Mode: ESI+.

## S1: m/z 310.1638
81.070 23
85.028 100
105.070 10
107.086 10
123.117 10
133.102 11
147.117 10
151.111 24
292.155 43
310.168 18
Best ion formula, uncertain: C16H24NO5+. Elutes at 4.9 min.
Fragment ions: 81.070: C6H9+; 85.028: C4H5O2+; 105.070: C8H9+; 107.086: C8H11+; 123.117: C9H15+; 133.102: C10H13+; 147.117: C11H15+; 151.111: C10H15O+; 292.155: C16H22NO4+ loss of H2O; 310.168: precursor

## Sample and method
Source: Homo sapiens
Acquired on: Q Exactive
Material: urine
Method: C18 RP-UHPLC, positive mode, Q Exactive
Title: IIN - Seed Urine Data
Tags: Urine, Diabetes, Human
Accession: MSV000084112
